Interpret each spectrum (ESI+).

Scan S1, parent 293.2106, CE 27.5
+++ [25-100%]: 55.054 [C4H7+]; 57.034 [C3H5O+]; 67.054 [C5H7+]; 69.070 [C5H9+]; 79.054 [C6H7+]; 81.033 [C5H5O+]; 81.070 [C6H9+]; 91.054 [C7H7+]; 93.070 [C7H9+]; 95.049 [C6H7O+]; 95.085 [C7H11+]; 105.070 [C8H9+]; 107.085 [C8H11+]; 117.070 [C9H9+]; 119.085 [C9H11+]; 275.200 [C18H27O2+]; 293.210 [C18H29O3+ precursor]
++ [5-25%]: 131.086 [C10H11+]
Result: The ion is C18H29O3+.

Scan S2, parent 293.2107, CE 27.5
+++ [25-100%]: 55.055 [C4H7+]; 57.034 [C3H5O+]; 67.054 [C5H7+]; 79.054 [C6H7+]; 81.070 [C6H9+]; 91.054 [C7H7+]; 93.070 [C7H9+]; 95.085 [C7H11+]; 105.070 [C8H9+]; 107.085 [C8H11+]; 119.085 [C9H11+]; 133.101 [C10H13+]; 275.200 [C18H27O2+]
++ [5-25%]: 69.070 [C5H9+]; 95.049 [C6H7O+]; 117.070 [C9H9+]; 121.101 [C9H13+]; 131.085 [C10H11+]
Result: The ion is C18H29O3+.

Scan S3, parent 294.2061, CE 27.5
+++ [25-100%]: 137.059 [C8H9O2+]
++ [5-25%]: 122.036 [C7H6O2+•]
+ [0-5%]: 94.041
Result: The ion is C17H28NO3+. Likely class: Phenols.

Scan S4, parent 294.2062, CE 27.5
+++ [25-100%]: 137.060 [C8H9O2+]
++ [5-25%]: 81.070 [C6H9+]; 122.036
+ [0-5%]: 67.054; 79.054; 91.054; 94.041; 95.085
Result: The ion is C17H28NO3+. Likely class: Phenols.

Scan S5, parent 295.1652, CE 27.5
+++ [25-100%]: 91.054 [C7H7+]; 119.049 [C8H7O+]; 136.076 [C8H10NO+]
++ [5-25%]: 55.055; 56.965; 70.065 [C4H8N+]; 86.096 [C5H12N+]; 120.081 [C8H10N+]; 130.159; 161.107; 295.164 [C15H23N2O4+ precursor]
+ [0-5%]: 69.033; 84.044 [C4H6NO+]; 84.081 [C5H10N+]; 85.028; 98.975; 116.986; 249.096
Result: [M+H]+ of C15H22N2O4. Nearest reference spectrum H-Tyr-Leu-OH, CC(C)CC(NC(=O)C(N)Cc1ccc(O)cc1)C(=O)O; the fit is partial, so an isomer is as likely. Alternative with the same formula: H-Tyr-Ile-OH (CCC(C)C(NC(=O)C(N)Cc1ccc(O)cc1)C(=O)O). Belongs to Organic acids and derivatives > Carboxylic acids and derivatives.

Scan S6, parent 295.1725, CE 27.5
+++ [25-100%]: 105.070 [C8H9+]; 133.064 [C9H9O+]; 134.072 [C9H10O+•]; 135.080 [C9H11O+]; 165.037 [C9H9OS+]
++ [5-25%]: 57.070 [C4H9+]; 79.054 [C6H7+]; 91.054 [C7H7+]; 103.054 [C8H7+]; 106.078; 151.075 [C9H11O2+]; 179.052 [C10H11OS+]; 277.160; 295.172 [C17H27O2S+ precursor]
+ [0-5%]: 69.070; 92.103; 95.049 [C6H7O+]; 137.042
Result: Tentative composition C17H27O2S+.

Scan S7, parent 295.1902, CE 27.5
+++ [25-100%]: 81.070 [C6H9+]; 137.059 [C8H9O2+]
++ [5-25%]: 55.018 [C3H3O+]; 67.054 [C5H7+]; 79.054 [C6H7+]; 93.070 [C7H9+]; 95.085 [C7H11+]; 109.065 [C7H9O+]; 111.044 [C6H7O2+]; 277.179 [C17H25O3+]; 295.190 [C17H27O4+ precursor]
+ [0-5%]: 55.054 [C4H7+]; 69.070 [C5H9+]; 107.085 [C8H11+]; 119.085; 147.117; 203.179 [C15H23+]; 249.184
Result: Ion C17H27O4+, likely [M+H]+ of C17H26O4; structure open.

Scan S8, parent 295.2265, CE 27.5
+++ [25-100%]: 55.055 [C4H7+]; 57.070 [C4H9+]; 67.054 [C5H7+]; 79.054 [C6H7+]; 81.070 [C6H9+]; 93.070 [C7H9+]; 277.216 [C18H29O2+]
++ [5-25%]: 69.070 [C5H9+]; 83.085 [C6H11+]; 85.065 [C5H9O+]; 91.054 [C7H7+]; 95.085 [C7H11+]; 97.101 [C7H13+]; 105.070 [C8H9+]; 107.085 [C8H11+]; 109.101 [C8H13+]; 125.096 [C8H13O+]; 137.096 [C9H13O+]
Result: Ion C18H31O3+, likely [M+H]+ of C18H30O3; structure open.

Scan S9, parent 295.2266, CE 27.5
+++ [25-100%]: 55.018 [C3H3O+]; 55.055 [C4H7+]; 67.054 [C5H7+]; 69.070 [C5H9+]; 71.085 [C5H11+]; 79.054 [C6H7+]; 81.070 [C6H9+]; 83.085 [C6H11+]; 91.054 [C7H7+]; 93.070 [C7H9+]; 95.085 [C7H11+]; 97.101 [C7H13+]; 105.070 [C8H9+]; 107.085 [C8H11+]; 151.111 [C10H15O+]; 277.215 [C18H29O2+]
++ [5-25%]: 119.085 [C9H11+]; 121.101 [C9H13+]
Result: Ion C18H31O3+, likely [M+H]+ of C18H30O3; structure open.

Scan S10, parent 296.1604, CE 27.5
+++ [25-100%]: 162.102 [C9H12N3+]; 296.160 [C14H22N3O4+ precursor]
++ [5-25%]: 69.034 [C4H5O+]; 145.028 [C9H5O2+]; 147.079
+ [0-5%]: 56.965; 57.034; 70.065; 71.049; 98.975; 116.986; 120.081; 130.097; 134.996; 161.094; 174.102; 177.054 [C10H9O3+]; 186.103
Result: Ion C14H22N3O4+, likely [M+H]+ of C14H21N3O4; structure open.
Structure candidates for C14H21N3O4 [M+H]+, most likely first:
19% Cc1cc2nc(N)n(CC(O)C(O)C(O)CO)c2cc1C (in silico)
81% something else

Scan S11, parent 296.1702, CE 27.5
+++ [25-100%]: 57.034 [C3H5O+]; 85.028 [C4H5O2+]; 99.080 [C6H11O+]; 117.091 [C6H13O2+]
++ [5-25%]: 56.965; 61.028 [C2H5O2+]; 69.033 [C4H5O+]; 70.065; 71.049 [C4H7O+]; 71.085 [C5H11+]; 81.033 [C5H5O+]; 91.054 [C7H7+]; 97.028 [C5H5O2+]; 98.975; 136.075; 137.079; 167.070 [C9H11O3+]
+ [0-5%]: 119.049 [C8H7O+]
Result: Ion C12H26NO7+, likely [M+NH4]+ of C12H22O7; structure open.
Structure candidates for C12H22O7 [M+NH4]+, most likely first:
16% OCC1OC(OCCC2CCCO2)C(O)C(O)C1O
5% CCCC(=O)CCOC1OC(CO)C(O)C(O)C1O (in silico)
79% something else

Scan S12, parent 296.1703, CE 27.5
+++ [25-100%]: 57.034 [C3H5O+]; 85.028 [C4H5O2+]; 99.080 [C6H11O+]; 117.091 [C6H13O2+]
++ [5-25%]: 61.028 [C2H5O2+]; 69.034 [C4H5O+]; 70.065; 71.049 [C4H7O+]; 73.064 [C4H9O+]; 81.033 [C5H5O+]; 81.070 [C6H9+]; 97.028 [C5H5O2+]; 127.039 [C6H7O3+]; 150.077; 151.081; 167.070 [C9H11O3+]
+ [0-5%]: 86.032; 98.975
Result: Ion C12H26NO7+, likely [M+NH4]+ of C12H22O7; structure open.
Structure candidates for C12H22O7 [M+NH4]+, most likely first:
16% OCC1OC(OCCC2CCCO2)C(O)C(O)C1O
5% CCCC(=O)CCOC1OC(CO)C(O)C(O)C1O (in silico)
79% something else

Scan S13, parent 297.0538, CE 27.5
+++ [25-100%]: 165.024 [C8H7NOS+•]; 194.027 [C9H8NO2S+]
++ [5-25%]: 55.054 [C4H7+]; 56.965; 98.975 [H3O4S+]; 107.049 [C7H7O+]; 116.986; 125.005 [C6H5OS+]; 133.052 [C8H7NO+•]; 134.996; 240.032 [C10H10NO4S+]; 297.053 [C12H13N2O5S+ precursor]
+ [0-5%]: 81.070 [C6H9+]; 93.070 [C7H9+]; 95.049; 105.070; 122.060 [C7H8NO+]; 177.006
Result: Ion C12H13N2O5S+, likely [M+H]+ of C12H12N2O5S; structure open.

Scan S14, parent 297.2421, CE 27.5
+++ [25-100%]: 55.054 [C4H7+]; 67.054 [C5H7+]; 69.070 [C5H9+]; 79.054 [C6H7+]; 81.070 [C6H9+]; 93.070 [C7H9+]; 95.085 [C7H11+]; 109.101 [C8H13+]; 279.231 [C18H31O2+]
++ [5-25%]: 71.049 [C4H7O+]; 83.085 [C6H11+]; 91.054 [C7H7+]; 97.064 [C6H9O+]; 107.085 [C8H11+]; 121.101 [C9H13+]; 135.117 [C10H15+]; 261.221 [C18H29O+]; 297.242 [C18H33O3+ precursor]
Result: The ion is C18H33O3+.

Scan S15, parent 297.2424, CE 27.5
+++ [25-100%]: 55.055 [C4H7+]; 67.054 [C5H7+]; 69.070 [C5H9+]; 79.054 [C6H7+]; 81.070 [C6H9+]; 83.085 [C6H11+]; 93.070 [C7H9+]; 95.085 [C7H11+]; 97.101 [C7H13+]; 98.975; 107.085 [C8H11+]; 109.101 [C8H13+]; 116.986; 134.996; 274.974; 279.231 [C18H31O2+]; 292.985
++ [5-25%]: 153.007
Result: The ion is C18H33O3+.

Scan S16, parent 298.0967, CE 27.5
+++ [25-100%]: 136.062 [C5H6N5+ protonated adenine]
++ [5-25%]: 61.011 [C2H5S+]
+ [0-5%]: 75.026; 298.096 [C11H16N5O3S+ precursor]
Result: C11H15N5O3S, seen as [M+H]+; assigned to 5'-methylthioadenosine, CSCC1OC(n2cnc3c(N)ncnc32)C(O)C1O. Likely class: 5'-deoxyribonucleosides.
Structure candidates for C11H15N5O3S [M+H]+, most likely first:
96% 5'-methylthioadenosine, CSCC1OC(n2cnc3c(N)ncnc32)C(O)C1O
4% something else

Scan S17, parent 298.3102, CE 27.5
+++ [25-100%]: 298.310 [C19H40NO+ precursor]
++ [5-25%]: 57.070 [C4H9+]; 58.029 [C2H4NO+]; 102.091 [C5H12NO+]; 116.107 [C6H14NO+]
+ [0-5%]: 55.054 [C4H7+]; 57.034 [C3H5O+]; 71.049 [C4H7O+]; 71.085 [C5H11+]; 74.097 [C4H12N+]; 86.035; 88.076 [C4H10NO+]; 92.102; 111.959; 130.123 [C7H16NO+]; 144.138 [C8H18NO+]
Result: Ion C19H40NO+, likely [M+H]+ of C19H39NO; structure open. Likely class: Fatty Acyls.
Structure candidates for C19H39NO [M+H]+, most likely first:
43% N-methyloctadecanamide, CCCCCCCCCCCCCCCCCC(=O)NC
57% something else

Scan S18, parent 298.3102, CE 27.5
+++ [25-100%]: 60.081 [C3H10N+]; 298.310 [C19H40NO+ precursor]
++ [5-25%]: 57.070 [C4H9+]
+ [0-5%]: 55.054; 58.029 [C2H4NO+]; 71.085 [C5H11+]; 86.060 [C4H8NO+]; 95.892; 116.107 [C6H14NO+]; 130.123 [C7H16NO+]; 261.211
Result: Ion C19H40NO+, likely [M+H]+ of C19H39NO; structure open.
Structure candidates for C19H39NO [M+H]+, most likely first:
43% N-ethyl-N-methylhexadecanamide, CCCCCCCCCCCCCCCC(=O)N(C)CC
57% something else

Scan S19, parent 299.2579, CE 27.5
+++ [25-100%]: 55.055 [C4H7+]; 57.070 [C4H9+]; 67.054 [C5H7+]; 69.070 [C5H9+]; 79.054 [C6H7+]; 81.070 [C6H9+]; 83.085 [C6H11+]; 93.070 [C7H9+]; 95.085 [C7H11+]; 97.101 [C7H13+]; 109.101 [C8H13+]; 258.243
++ [5-25%]: 91.054 [C7H7+]; 107.085 [C8H11+]; 119.085 [C9H11+]; 121.101 [C9H13+]; 245.226 [C18H29+]; 263.237 [C18H31O+]
Result: The ion is C18H35O3+.

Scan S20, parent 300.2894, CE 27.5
+++ [25-100%]: 62.060 [C2H8NO+]
++ [5-25%]: 57.070 [C4H9+]; 71.086 [C5H11+]; 81.070 [C6H9+]; 85.101 [C6H13+]; 95.085 [C7H11+]; 283.262 [C18H35O2+]; 300.289 [C18H38NO2+ precursor]
+ [0-5%]: 67.054 [C5H7+]; 69.070 [C5H9+]; 83.086 [C6H11+]; 109.101 [C8H13+]; 135.966; 282.278 [C18H36NO+]
Result: Putatively Palmitoylethanolamide (C18H37NO2, [M+H]+): CCCCCCCCCCCCCCCC(=O)NCCO The spectrum does not place double bonds or branches. Class: Organic acids and derivatives > Carboximidic acids and derivatives.

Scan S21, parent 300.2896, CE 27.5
+++ [25-100%]: 114.091 [C6H12NO+]; 132.102 [C6H14NO2+]; 300.289 [C18H38NO2+ precursor]
++ [5-25%]: 57.070 [C4H9+]; 70.065 [C4H8N+]; 71.085 [C5H11+]; 88.076 [C4H10NO+]; 100.075 [C5H10NO+]; 134.996
+ [0-5%]: 56.965; 84.081 [C5H10N+]; 85.101 [C6H13+]; 95.086 [C7H11+]; 98.975; 116.986; 121.101; 130.086; 256.264 [C16H34NO+]
Result: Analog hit: Lauryldiethanolamine | CCCCCCCCCCCCN(CCO)CCO | [M+H]+ | delta +26.0157 | +C2H2. Formula C18H37NO2, [M+H]+. Treat the relationship as a lead only.

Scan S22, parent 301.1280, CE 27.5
+++ [25-100%]: 73.028 [C3H5O2+]; 140.046 [C7H8O3+•]; 155.070 [C8H11O3+]; 181.049 [C9H9O4+]
++ [5-25%]: 55.018 [C3H3O+]; 56.965; 65.039 [C5H5+]; 70.065; 84.080; 85.028 [C4H5O2+]; 95.049 [C6H7O+]; 98.975; 116.985; 123.044 [C7H7O2+]; 134.996; 171.065 [C8H11O4+]; 209.081 [C11H13O4+]; 227.091 [C11H15O5+]
Result: Ion C14H21O7+, likely [M+H]+ of C14H20O7; structure open. Likely class: Organooxygen compounds.
Structure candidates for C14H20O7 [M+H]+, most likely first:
8% COc1cc(C(=O)CCO)cc(OC)c1OC(CO)CO (in silico)
6% COc1cc(C(=O)CCOCC(O)CO)cc(OC)c1O (in silico)
86% something else

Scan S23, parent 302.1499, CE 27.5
+++ [25-100%]: 70.065; 132.081 [C9H10N+]; 159.092 [C10H11N2+]; 285.123 [C16H17N2O3+]
++ [5-25%]: 114.055; 116.070; 125.071; 130.065; 142.065; 144.081 [C10H10N+]; 160.075; 170.060 [C11H8NO+]; 302.150 [C16H20N3O3+ precursor]
+ [0-5%]: 115.054; 117.057; 160.095; 171.076; 172.076
Result: [M+H]+ of C16H19N3O3. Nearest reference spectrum trp-pro, NC(Cc1c[nH]c2ccccc12)C(=O)N1CCCC1C(=O)O; the fit is partial, so an isomer is as likely. Belongs to Organic acids and derivatives > Carboxylic acids and derivatives.

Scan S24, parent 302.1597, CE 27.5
+++ [25-100%]: 85.028 [C4H5O2+]
++ [5-25%]: 56.965; 57.034 [C3H5O+]; 61.029 [C2H5O2+]; 69.033 [C4H5O+]; 73.028 [C3H5O2+]; 81.033 [C5H5O+]; 86.096; 97.028 [C5H5O2+]; 105.070 [C8H9+]; 109.028 [C6H5O2+]; 127.039 [C6H7O3+]; 143.118; 145.049 [C6H9O4+]
+ [0-5%]: 91.039 [C3H7O3+]; 116.986; 134.996; 163.059 [C6H11O5+]
Result: The ion is C14H24NO6+. Likely class: Organooxygen compounds.

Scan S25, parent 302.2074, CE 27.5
+++ [25-100%]: 86.096 [C5H12N+]; 143.118 [C7H15N2O+]
++ [5-25%]: 69.070 [C5H9+]; 75.055 [C2H7N2O+]; 132.102 [C6H14NO2+]; 171.112 [C8H15N2O2+]; 256.190
+ [0-5%]: 56.965; 69.033; 72.081; 85.028; 98.975; 116.985; 134.997; 161.012; 177.007; 189.123; 238.179
Result: Ion C14H28N3O4+, likely [M+H]+ of C14H27N3O4; structure open.
Structure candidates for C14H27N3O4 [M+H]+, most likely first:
17% Gly-Ile-Ile, CCC(C)C(NC(=O)C(NC(=O)CN)C(C)CC)C(=O)O
5% Gly-Leu-Ile, CCC(C)C(NC(=O)C(CC(C)C)NC(=O)CN)C(=O)O
4% Gly-Ile-Leu, CCC(C)C(NC(=O)CN)C(=O)NC(CC(C)C)C(=O)O
74% something else

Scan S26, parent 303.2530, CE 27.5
+++ [25-100%]: 57.070 [C4H9+]; 71.085 [C5H11+]; 81.070 [C6H9+]; 85.101 [C6H13+]; 95.085 [C7H11+]; 285.242 [C17H33O3+]
++ [5-25%]: 55.055 [C4H7+]; 57.034 [C3H5O+]; 67.054 [C5H7+]; 69.070 [C5H9+]; 83.085 [C6H11+]; 97.101 [C7H13+]; 104.992; 109.101 [C8H13+]; 111.117 [C8H15+]; 123.117 [C9H15+]; 211.205 [C14H27O+]
+ [0-5%]: 229.216 [C14H29O2+]
Result: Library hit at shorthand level: MG 14:0 | C17H34O4 | [M+H]+. Class: monoacylglycerol.

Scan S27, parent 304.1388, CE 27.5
+++ [25-100%]: 69.034 [C4H5O+]; 69.070 [C5H9+]; 71.085 [C5H11+]; 85.028 [C4H5O2+]; 97.028 [C5H5O2+]; 114.091 [C6H12NO+]; 142.086 [C7H12NO2+]; 184.097 [C9H14NO3+]
++ [5-25%]: 60.044 [C2H6NO+]; 70.065 [C4H8N+]; 81.033 [C5H5O+]; 84.044 [C4H6NO+]; 84.081 [C5H10N+]; 86.023 [C3H4NO2+]; 97.065 [C6H9O+]; 109.028 [C6H5O2+]; 127.039 [C6H7O3+]; 208.097 [C11H14NO3+]
Result: The ion is C13H22NO7+.

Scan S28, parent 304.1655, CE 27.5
+++ [25-100%]: 72.081 [C4H10N+]; 132.080 [C9H10N+]; 144.081 [C10H10N+]; 146.060 [C9H8NO+]; 159.091 [C10H11N2+]; 188.070 [C11H10NO2+]
++ [5-25%]: 55.055 [C4H7+]; 118.065; 130.065 [C9H8N+]; 142.064; 160.075; 170.060 [C11H8NO+]; 205.097 [C11H13N2O2+]; 287.138 [C16H19N2O3+]; 304.165 [C16H22N3O3+ precursor]
+ [0-5%]: 98.060; 116.071 [C5H10NO2+]; 127.087 [C6H11N2O+]
Result: Tentative: Val-trp (C16H21N3O3, [M+H]+), CC(C)C(N)C(=O)NC(Cc1c[nH]c2ccccc12)C(=O)O, or a close isomer. Compound class: Carboxylic acids and derivatives.

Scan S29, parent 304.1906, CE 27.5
+++ [25-100%]: 137.060 [C8H9O2+]
++ [5-25%]: 122.036
+ [0-5%]: 55.055; 94.041
Result: The ion is C18H26NO3+. Likely class: Phenols.

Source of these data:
Species named by the depositors: Triticum aestivum
Acquired on: Q Exactive
Data set: Reference metabolome of Triticum aestivum, several tissues, redundant spectra removed
